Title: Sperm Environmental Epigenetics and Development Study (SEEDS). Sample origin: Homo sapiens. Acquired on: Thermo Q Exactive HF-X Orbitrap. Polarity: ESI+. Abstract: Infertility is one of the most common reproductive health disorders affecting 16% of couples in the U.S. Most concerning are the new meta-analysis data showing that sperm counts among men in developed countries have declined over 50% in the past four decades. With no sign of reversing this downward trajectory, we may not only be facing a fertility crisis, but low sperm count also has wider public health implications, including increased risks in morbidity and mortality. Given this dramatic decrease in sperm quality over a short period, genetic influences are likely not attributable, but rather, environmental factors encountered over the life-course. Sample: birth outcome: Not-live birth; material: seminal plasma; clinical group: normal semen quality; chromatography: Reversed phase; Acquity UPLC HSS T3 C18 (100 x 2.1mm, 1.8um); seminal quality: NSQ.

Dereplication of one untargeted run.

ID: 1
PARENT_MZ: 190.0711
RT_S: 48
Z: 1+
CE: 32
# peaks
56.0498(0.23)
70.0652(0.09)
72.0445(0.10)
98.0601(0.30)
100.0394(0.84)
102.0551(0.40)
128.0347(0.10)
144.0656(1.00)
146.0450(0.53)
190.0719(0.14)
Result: Peaks explained: 144.0656 C6H10NO3+, 100.0394 C4H6NO2+. Ion C7H12NO5+, likely [M+H]+ of C7H11NO5; structure open. Class: Carboxylic acids and derivatives.

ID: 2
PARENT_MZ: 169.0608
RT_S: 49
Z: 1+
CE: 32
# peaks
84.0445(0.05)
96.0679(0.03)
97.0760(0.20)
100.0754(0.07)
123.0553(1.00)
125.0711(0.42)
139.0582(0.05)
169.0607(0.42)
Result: Fragments: 125.0711 C6H9N2O+, 123.0553 C6H7N2O+, 97.0760 C5H9N2+. Ion C7H9N2O3+, likely [M+H]+ of C7H8N2O3; structure open. Class: Azoles.
Chance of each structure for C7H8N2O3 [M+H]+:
3-(1-methylimidazol-4-yl)-2-oxopropanoic acid, Cn1cnc(CC(=O)C(=O)O)c1 31%
something else 69%

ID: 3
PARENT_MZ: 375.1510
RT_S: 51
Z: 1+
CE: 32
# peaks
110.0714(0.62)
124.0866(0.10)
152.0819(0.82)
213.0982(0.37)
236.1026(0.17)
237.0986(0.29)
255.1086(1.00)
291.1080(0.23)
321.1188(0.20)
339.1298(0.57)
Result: Fragments: 339.1298 C14H19N4O6+, 213.0982 C8H13N4O3+, 152.0819 C7H10N3O+, 110.0714 C5H8N3+. Ion C14H23N4O8+, likely [M+H]+ of C14H22N4O8; structure open. Class: Carboxylic acids and derivatives.

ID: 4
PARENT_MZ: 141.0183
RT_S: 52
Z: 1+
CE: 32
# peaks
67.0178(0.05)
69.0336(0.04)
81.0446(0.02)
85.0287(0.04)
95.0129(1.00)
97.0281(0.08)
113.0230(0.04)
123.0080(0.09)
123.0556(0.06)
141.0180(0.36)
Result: Ion formula C6H5O4+; adduct and structure open. Possibly formed in the source.

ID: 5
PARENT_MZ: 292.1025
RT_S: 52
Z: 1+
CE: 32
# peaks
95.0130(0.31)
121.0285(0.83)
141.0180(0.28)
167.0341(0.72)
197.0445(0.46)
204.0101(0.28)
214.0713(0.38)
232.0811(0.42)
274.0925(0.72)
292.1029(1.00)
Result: Assigned ions: 274.0925 C11H16NO7+, 232.0811 C9H14NO6+, 214.0713 C9H12NO5+, 197.0445 C9H9O5+, 167.0341 C8H7O4+, 121.0285 C7H5O2+. Ion formula C11H18NO8+; adduct and structure open.

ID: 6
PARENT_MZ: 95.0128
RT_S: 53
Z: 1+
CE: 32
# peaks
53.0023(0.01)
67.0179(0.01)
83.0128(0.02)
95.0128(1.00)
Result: Main product ions: 67.0179 C4H3O+, 53.0023 C3HO+. Ion formula C5H3O2+; adduct and structure open. Possibly formed in the source.

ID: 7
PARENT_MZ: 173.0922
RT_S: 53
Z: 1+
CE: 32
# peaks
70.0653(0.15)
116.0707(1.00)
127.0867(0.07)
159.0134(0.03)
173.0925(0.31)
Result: Fragments: 127.0867 C6H11N2O+, 116.0707 C5H10NO2+, 70.0653 C4H8N+. Glycyl-L-proline, NCC(=O)N1CCCC1C(=O)O or a close isomer (C7H12N2O3, [M+H]+). Class: Carboxylic acids and derivatives.
Chance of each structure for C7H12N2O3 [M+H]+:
Glycyl-L-proline, NCC(=O)N1CCCC1C(=O)O 90%
something else 10%

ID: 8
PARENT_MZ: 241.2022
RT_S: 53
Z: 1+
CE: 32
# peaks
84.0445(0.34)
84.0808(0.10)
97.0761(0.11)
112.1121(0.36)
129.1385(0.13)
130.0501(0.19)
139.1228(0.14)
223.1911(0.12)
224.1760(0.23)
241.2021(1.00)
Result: Main product ions: 224.1760 C12H22N3O+, 139.1228 C8H15N2+, 112.1121 C7H14N+, 84.0445 C4H6NO+. Tentative composition C12H25N4O+.
